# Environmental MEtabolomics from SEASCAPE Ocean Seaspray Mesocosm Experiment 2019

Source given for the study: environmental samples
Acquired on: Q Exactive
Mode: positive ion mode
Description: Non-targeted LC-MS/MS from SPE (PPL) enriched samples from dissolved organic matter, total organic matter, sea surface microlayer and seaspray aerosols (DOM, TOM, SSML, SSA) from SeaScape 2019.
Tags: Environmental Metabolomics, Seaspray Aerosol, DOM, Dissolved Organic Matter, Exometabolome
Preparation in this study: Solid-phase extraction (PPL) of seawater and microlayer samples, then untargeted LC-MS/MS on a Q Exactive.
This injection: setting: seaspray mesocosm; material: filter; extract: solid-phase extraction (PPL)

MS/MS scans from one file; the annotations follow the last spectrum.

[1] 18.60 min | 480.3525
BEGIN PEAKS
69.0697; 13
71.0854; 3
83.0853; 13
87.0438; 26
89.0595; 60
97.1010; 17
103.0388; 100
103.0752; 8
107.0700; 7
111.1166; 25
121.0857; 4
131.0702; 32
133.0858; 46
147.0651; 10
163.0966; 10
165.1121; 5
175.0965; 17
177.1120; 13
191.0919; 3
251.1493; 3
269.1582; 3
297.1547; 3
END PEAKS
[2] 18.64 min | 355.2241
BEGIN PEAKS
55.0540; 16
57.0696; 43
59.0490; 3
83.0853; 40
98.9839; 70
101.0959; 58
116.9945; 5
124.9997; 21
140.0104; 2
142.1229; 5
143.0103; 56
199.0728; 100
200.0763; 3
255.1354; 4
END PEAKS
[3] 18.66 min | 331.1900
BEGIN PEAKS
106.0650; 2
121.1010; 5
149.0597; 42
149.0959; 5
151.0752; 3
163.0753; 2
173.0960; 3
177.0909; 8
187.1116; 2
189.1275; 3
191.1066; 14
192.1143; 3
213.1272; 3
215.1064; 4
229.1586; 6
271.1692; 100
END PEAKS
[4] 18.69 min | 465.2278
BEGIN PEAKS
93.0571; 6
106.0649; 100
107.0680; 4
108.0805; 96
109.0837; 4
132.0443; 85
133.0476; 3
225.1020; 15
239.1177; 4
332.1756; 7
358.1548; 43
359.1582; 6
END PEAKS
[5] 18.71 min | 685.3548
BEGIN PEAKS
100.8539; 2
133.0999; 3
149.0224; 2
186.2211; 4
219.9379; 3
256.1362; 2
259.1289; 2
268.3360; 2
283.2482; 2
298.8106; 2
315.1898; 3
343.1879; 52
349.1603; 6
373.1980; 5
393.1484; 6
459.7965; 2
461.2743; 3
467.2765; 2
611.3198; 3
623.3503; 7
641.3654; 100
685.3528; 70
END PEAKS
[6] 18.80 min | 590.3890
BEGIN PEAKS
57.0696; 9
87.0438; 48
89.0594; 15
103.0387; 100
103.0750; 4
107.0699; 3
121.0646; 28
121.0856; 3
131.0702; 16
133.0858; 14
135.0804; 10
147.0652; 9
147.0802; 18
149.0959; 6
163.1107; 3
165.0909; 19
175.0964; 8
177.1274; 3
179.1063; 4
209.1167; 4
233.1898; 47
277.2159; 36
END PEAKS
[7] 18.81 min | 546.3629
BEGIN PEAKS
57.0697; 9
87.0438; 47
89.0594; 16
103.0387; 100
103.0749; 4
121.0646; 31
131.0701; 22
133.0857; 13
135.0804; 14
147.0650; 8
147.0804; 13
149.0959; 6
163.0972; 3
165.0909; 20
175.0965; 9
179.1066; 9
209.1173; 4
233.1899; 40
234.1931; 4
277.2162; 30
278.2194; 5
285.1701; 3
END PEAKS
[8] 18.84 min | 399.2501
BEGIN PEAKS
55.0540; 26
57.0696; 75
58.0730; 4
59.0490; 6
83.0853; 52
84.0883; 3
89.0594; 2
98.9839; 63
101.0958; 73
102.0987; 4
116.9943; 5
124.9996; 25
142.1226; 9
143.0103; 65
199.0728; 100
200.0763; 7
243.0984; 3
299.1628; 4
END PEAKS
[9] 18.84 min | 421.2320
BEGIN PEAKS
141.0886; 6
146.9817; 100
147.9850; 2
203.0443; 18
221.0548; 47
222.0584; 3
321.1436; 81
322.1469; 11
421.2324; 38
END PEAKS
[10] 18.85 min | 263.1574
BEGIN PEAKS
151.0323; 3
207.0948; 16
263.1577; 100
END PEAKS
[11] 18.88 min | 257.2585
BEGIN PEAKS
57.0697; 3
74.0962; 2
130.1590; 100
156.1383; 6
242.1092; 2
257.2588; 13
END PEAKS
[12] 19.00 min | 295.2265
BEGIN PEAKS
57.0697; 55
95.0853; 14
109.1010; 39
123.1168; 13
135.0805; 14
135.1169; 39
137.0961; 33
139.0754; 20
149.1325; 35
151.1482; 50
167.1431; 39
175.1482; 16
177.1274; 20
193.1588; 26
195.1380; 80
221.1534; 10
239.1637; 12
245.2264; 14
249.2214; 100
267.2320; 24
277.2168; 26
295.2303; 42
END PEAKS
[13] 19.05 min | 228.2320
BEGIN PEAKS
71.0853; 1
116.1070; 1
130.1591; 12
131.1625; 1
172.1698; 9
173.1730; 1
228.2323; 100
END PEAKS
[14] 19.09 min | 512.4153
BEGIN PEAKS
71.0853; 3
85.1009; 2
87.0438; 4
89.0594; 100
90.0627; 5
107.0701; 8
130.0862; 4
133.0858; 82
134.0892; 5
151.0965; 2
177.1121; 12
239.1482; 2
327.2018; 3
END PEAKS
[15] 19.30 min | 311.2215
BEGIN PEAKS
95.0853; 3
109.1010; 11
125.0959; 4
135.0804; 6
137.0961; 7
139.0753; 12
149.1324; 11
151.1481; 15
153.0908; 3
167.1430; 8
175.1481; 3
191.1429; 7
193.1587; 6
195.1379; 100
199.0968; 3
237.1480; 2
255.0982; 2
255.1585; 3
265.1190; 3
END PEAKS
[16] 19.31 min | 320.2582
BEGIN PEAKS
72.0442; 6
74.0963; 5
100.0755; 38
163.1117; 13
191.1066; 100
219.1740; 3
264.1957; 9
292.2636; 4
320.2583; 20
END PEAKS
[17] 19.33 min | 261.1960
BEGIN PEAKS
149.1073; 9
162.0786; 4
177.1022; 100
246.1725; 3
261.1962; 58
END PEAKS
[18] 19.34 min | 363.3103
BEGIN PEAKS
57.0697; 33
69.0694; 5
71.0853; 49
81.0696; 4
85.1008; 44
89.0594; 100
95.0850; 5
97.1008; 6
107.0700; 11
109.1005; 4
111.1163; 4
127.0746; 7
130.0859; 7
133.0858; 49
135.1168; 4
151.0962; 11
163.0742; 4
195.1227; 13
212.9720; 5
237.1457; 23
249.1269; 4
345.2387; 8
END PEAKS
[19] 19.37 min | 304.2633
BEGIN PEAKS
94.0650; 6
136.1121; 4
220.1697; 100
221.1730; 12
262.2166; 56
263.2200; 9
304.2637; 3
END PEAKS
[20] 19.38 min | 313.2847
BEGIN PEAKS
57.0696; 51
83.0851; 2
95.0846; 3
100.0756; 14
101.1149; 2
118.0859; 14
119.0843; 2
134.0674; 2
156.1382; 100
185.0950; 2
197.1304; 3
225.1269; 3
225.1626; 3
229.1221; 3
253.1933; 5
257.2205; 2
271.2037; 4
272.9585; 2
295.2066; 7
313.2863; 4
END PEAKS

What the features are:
1 (480.3525): C24H50NO8+; most likely C24H46O8 as [M+NH4]+. No structure assigned.
Peak assignments: m/z 69.0697 C5H9+; m/z 83.0853 C6H11+; m/z 87.0438 C4H7O2+; m/z 89.0595 C4H9O2+; m/z 97.1010 C7H13+; m/z 103.0388 C4H7O3+; m/z 103.0752 C5H11O2+; m/z 107.0700 C4H11O3+; m/z 111.1166 C8H15+; m/z 121.0857 C5H13O3+; m/z 131.0702 C6H11O3+; m/z 133.0858 C6H13O3+; m/z 147.0651 C6H11O4+; m/z 163.0966 C7H15O4+; m/z 165.1121 C7H17O4+; m/z 175.0965 C8H15O4+; m/z 177.1120 C8H17O4+
2 (355.2241): C16H36O6P+; most likely C16H35O6P as [M+H]+. No structure assigned.
Chance of each structure for C16H35O6P [M+H]+: CCCCOCCOP(=O)(OCCCC)OCCOCCCC (in silico), p=0.22; other, p=0.78
Peak assignments: m/z 55.0540 C4H7+; m/z 57.0696 C4H9+; m/z 83.0853 C6H11+; m/z 98.9839 H4O4P+; m/z 101.0959 C6H13O+; m/z 124.9997 C2H6O4P+; m/z 143.0103 C2H8O5P+; m/z 199.0728 C6H16O5P+
3 (331.1900): C20H27O4+; most likely C20H26O4 as [M+H]+. No structure assigned. Estimated probability 0.84.
Peak assignments: m/z 121.1010 C9H13+; m/z 149.0597 C9H9O2+; m/z 149.0959 C10H13O+; m/z 177.0909 C11H13O2+; m/z 191.1066 C12H15O2+; m/z 229.1586 C16H21O+; m/z 271.1692 C18H23O2+ (loss of C2H4O2)
4 (465.2278): C29H29N4O2+; most likely C29H28N4O2 as [M+H]+. No structure assigned. Class: Benzene and substituted derivatives.
Chance of each structure for C29H28N4O2 [M+H]+: Cc1ccc(NC(=O)Nc2ccc(Cc3ccc(NC(=O)Nc4ccc(C)cc4)cc3)cc2)cc1, p=0.30; Cc1cccc(NC(=O)Nc2ccc(Cc3ccc(NC(=O)Nc4cccc(C)c4)cc3)cc2)c1, p=0.22; Cc1ccccc1NC(=O)Nc1ccc(Cc2ccc(NC(=O)Nc3ccccc3C)cc2)cc1, p=0.07; other, p=0.41
Peak assignments: m/z 106.0649 C7H8N+; m/z 108.0805 C7H10N+; m/z 132.0443 C8H6NO+; m/z 225.1020 C14H13N2O+; m/z 239.1177 C15H15N2O+; m/z 332.1756 C21H22N3O+; m/z 358.1548 C22H20N3O2+
5 (685.3548): C36H54NaO11+; most likely C36H54O11 as [M+Na]+. No structure assigned.
Peak assignments: m/z 343.1879 C19H28NaO4+; m/z 373.1980 C20H30NaO5+; m/z 641.3654 C35H54NaO9+ (loss of CO2); m/z 685.3528 C36H54NaO11+ precursor
6 (590.3890): C30H56NO10+; most likely C30H52O10 as [M+NH4]+. No structure assigned. Class: Benzene and substituted derivatives.
Chance of each structure for C30H52O10 [M+NH4]+: CC(C)(C)CC(C)(C)c1ccc(OCCOCCOCCOCCOCCOCCOCCOCC(=O)O)cc1 (in silico), p=0.18; CCCCCCCCc1ccc(OCCOCCOCCOCCOCCOCCOCCOCC(=O)O)cc1, p=0.07; other, p=0.75
Peak assignments: m/z 57.0696 C4H9+; m/z 87.0438 C4H7O2+; m/z 89.0594 C4H9O2+; m/z 103.0387 C4H7O3+; m/z 103.0750 C5H11O2+; m/z 121.0646 C8H9O+; m/z 131.0702 C6H11O3+; m/z 133.0858 C6H13O3+; m/z 135.0804 C9H11O+; m/z 147.0652 C6H11O4+; m/z 147.0802 C10H11O+; m/z 149.0959 C10H13O+; m/z 165.0909 C10H13O2+; m/z 175.0964 C8H15O4+; m/z 209.1167 C12H17O3+; m/z 233.1898 C16H25O+; m/z 277.2159 C18H29O2+
7 (546.3629): C28H52NO9+; most likely C28H48O9 as [M+NH4]+. No structure assigned. Class: Benzene and substituted derivatives. Estimated probability 0.98.
Chance of each structure for C28H48O9 [M+NH4]+: CC(C)(C)CC(C)(C)c1ccc(OCCOCCOCCOCCOCCOCCOCC(=O)O)cc1 (in silico), p=0.22; CCCCCCCCc1ccc(OCCOCCOCCOCCOCCOCCOCC(=O)O)cc1, p=0.06; other, p=0.72
Peak assignments: m/z 57.0697 C4H9+; m/z 87.0438 C4H7O2+; m/z 89.0594 C4H9O2+; m/z 103.0387 C4H7O3+; m/z 121.0646 C8H9O+; m/z 131.0701 C6H11O3+; m/z 133.0857 C6H13O3+; m/z 135.0804 C9H11O+; m/z 147.0650 C6H11O4+; m/z 147.0804 C10H11O+; m/z 149.0959 C10H13O+; m/z 165.0909 C10H13O2+; m/z 175.0965 C8H15O4+; m/z 179.1066 C11H15O2+; m/z 209.1173 C12H17O3+; m/z 233.1899 C16H25O+; m/z 277.2162 C18H29O2+
8 (399.2501): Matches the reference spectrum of Tri(butoxyethyl)phosphate. Formula C18H39O7P, ion [M+H]+, structure CCCCOCCOP(=O)(OCCOCCCC)OCCOCCCC. No standard was run, so an isomer is possible.
Peak assignments: m/z 55.0540 C4H7+; m/z 57.0696 C4H9+; m/z 59.0490 C3H7O+; m/z 83.0853 C6H11+; m/z 89.0594 C4H9O2+; m/z 98.9839 H4O4P+; m/z 101.0958 C6H13O+; m/z 124.9996 C2H6O4P+; m/z 143.0103 C2H8O5P+; m/z 199.0728 C6H16O5P+; m/z 243.0984 C8H20O6P+
9 (421.2320): C18H39NaO7P+; most likely C18H39O7P as [M+Na]+. No structure assigned. Estimated probability 1.00.
Chance of each structure for C18H39O7P [M+Na]+: Tri(butoxyethyl)phosphate, CCCCOCCOP(=O)(OCCOCCCC)OCCOCCCC, p=0.17; other, p=0.83
Peak assignments: m/z 141.0886 C6H14NaO2+; m/z 146.9817 C2H5NaO4P+; m/z 203.0443 C6H13NaO4P+; m/z 221.0548 C6H15NaO5P+; m/z 321.1436 C12H27NaO6P+; m/z 421.2324 C18H39NaO7P+ precursor
10 (263.1574): C15H23N2S+; most likely C15H22N2S as [M+H]+. No structure assigned.
Chance of each structure for C15H22N2S [M+H]+: N,N-dibutyl-1,3-benzothiazol-2-amine, CCCCN(CCCC)c1nc2ccccc2s1, p=0.49; 1-butyl-2-butylsulfanylbenzimidazole, CCCCSc1nc2ccccc2n1CCCC, p=0.03; other, p=0.48
Peak assignments: m/z 151.0323 C7H7N2S+; m/z 207.0948 C11H15N2S+ (loss of C4H8); m/z 263.1577 C15H23N2S+ precursor
11 (257.2585): C15H33N2O+; most likely C15H32N2O as [M+H]+. No structure assigned. Estimated probability 0.94.
Chance of each structure for C15H32N2O [M+H]+: 1,1-dibutyl-3-hexylurea, CCCCCCNC(=O)N(CCCC)CCCC, p=0.12; other, p=0.88
Peak assignments: m/z 130.1590 C8H20N+; m/z 156.1383 C9H18NO+; m/z 257.2588 C15H33N2O+ precursor
12 (295.2265): Ion formula C18H31O3+; adduct and structure open. Estimated probability 0.99.
Peak assignments: m/z 57.0697 C4H9+; m/z 95.0853 C7H11+; m/z 109.1010 C8H13+; m/z 123.1168 C9H15+; m/z 135.0805 C9H11O+; m/z 135.1169 C10H15+; m/z 137.0961 C9H13O+; m/z 139.0754 C8H11O2+; m/z 149.1325 C11H17+; m/z 151.1482 C11H19+; m/z 167.1431 C11H19O+; m/z 175.1482 C13H19+; m/z 177.1274 C12H17O+; m/z 193.1588 C13H21O+; m/z 195.1380 C12H19O2+; m/z 221.1534 C14H21O2+ (loss of C4H10O); m/z 239.1637 C14H23O3+ (loss of C4H8); m/z 249.2214 C17H29O+ (loss of CH2O2); m/z 267.2320 C17H31O2+ (loss of CO)
13 (228.2320): C14H30NO+; most likely C14H29NO as [M+H]+. No structure assigned. Class: Fatty Acyls. Estimated probability 0.99.
Peak assignments: m/z 71.0853 C5H11+; m/z 116.1070 C6H14NO+; m/z 130.1591 C8H20N+ (loss of C6H10O); m/z 172.1698 C10H22NO+ (loss of C4H8); m/z 228.2323 C14H30NO+ precursor
14 (512.4153): C26H58NO8+; most likely C26H54O8 as [M+NH4]+. No structure assigned. Class: Organooxygen compounds. Estimated probability 0.93.
Chance of each structure for C26H54O8 [M+NH4]+: Dodecylheptaglycol, CCCCCCCCCCCCOCCOCCOCCOCCOCCOCCOCCO, p=0.32; CCCCCCCCCCC(C)OCCOCCOCCOCCOCCOCCOCCO (in silico), p=0.04; other, p=0.64
Peak assignments: m/z 89.0594 C4H9O2+; m/z 107.0701 C4H11O3+; m/z 133.0858 C6H13O3+; m/z 177.1121 C8H17O4+
15 (311.2215): C18H31O4+; most likely C18H30O4 as [M+H]+. No structure assigned.
Peak assignments: m/z 109.1010 C8H13+; m/z 135.0804 C9H11O+; m/z 137.0961 C9H13O+; m/z 139.0753 C8H11O2+; m/z 149.1324 C11H17+; m/z 151.1481 C11H19+; m/z 167.1430 C11H19O+; m/z 191.1429 C13H19O+; m/z 193.1587 C13H21O+; m/z 195.1379 C12H19O2+
16 (320.2582): Ion formula C20H34NO2+; adduct and structure open. Estimated probability 1.00.
Peak assignments: m/z 72.0442 C3H6NO+; m/z 74.0963 C4H12N+; m/z 100.0755 C5H10NO+; m/z 163.1117 C11H15O+; m/z 191.1066 C12H15O2+; m/z 264.1957 C16H26NO2+ (loss of C4H8); m/z 292.2636 C19H34NO+ (loss of CO); m/z 320.2583 C20H34NO2+ precursor
17 (261.1960): Ion formula C16H25N2O+; adduct and structure open. Estimated probability 0.98.
Peak assignments: m/z 149.1073 C9H13N2+; m/z 177.1022 C10H13N2O+ (loss of C6H12); m/z 261.1962 C16H25N2O+ precursor
18 (363.3103): Level 3: C20H42O5 | [M+H]+ | 3,6,9,12-Tetraoxatetracosan-1-ol or isomer | CCCCCCCCCCCCOCCOCCOCCOCCO Branching and double-bond position are not determined by this spectrum.
Peak assignments: m/z 57.0697 C4H9+; m/z 69.0694 C5H9+; m/z 71.0853 C5H11+; m/z 85.1008 C6H13+; m/z 97.1008 C7H13+; m/z 107.0700 C4H11O3+; m/z 111.1163 C8H15+; m/z 151.0962 C6H15O4+; m/z 195.1227 C8H19O5+
19 (304.2633): C20H34NO+; most likely C20H33NO as [M+H]+. No structure assigned. Class: Benzene and substituted derivatives.
Chance of each structure for C20H33NO [M+H]+: CCCCCCCC(=O)Nc1c(C(C)C)cccc1C(C)C (in silico), p=0.16; other, p=0.84
Peak assignments: m/z 94.0650 C6H8N+; m/z 136.1121 C9H14N+; m/z 220.1697 C14H22NO+ (loss of C6H12); m/z 262.2166 C17H28NO+ (loss of C3H6); m/z 304.2637 C20H34NO+ precursor
20 (313.2847): C18H37N2O2+; most likely C18H36N2O2 as [M+H]+. No structure assigned. Class: Carboxylic acids and derivatives.
Chance of each structure for C18H36N2O2 [M+H]+: N,N,N',N'-tetrabutyloxamide, CCCCN(CCCC)C(=O)C(=O)N(CCCC)CCCC, p=0.10; N,N,N',N'-tetrakis(2-methylpropyl)oxamide, CC(C)CN(CC(C)C)C(=O)C(=O)N(CC(C)C)CC(C)C, p=0.07; other, p=0.83
Peak assignments: m/z 57.0696 C4H9+; m/z 100.0756 C5H10NO+; m/z 118.0859 C5H12NO2+; m/z 156.1382 C9H18NO+; m/z 313.2863 C18H37N2O2+ precursor
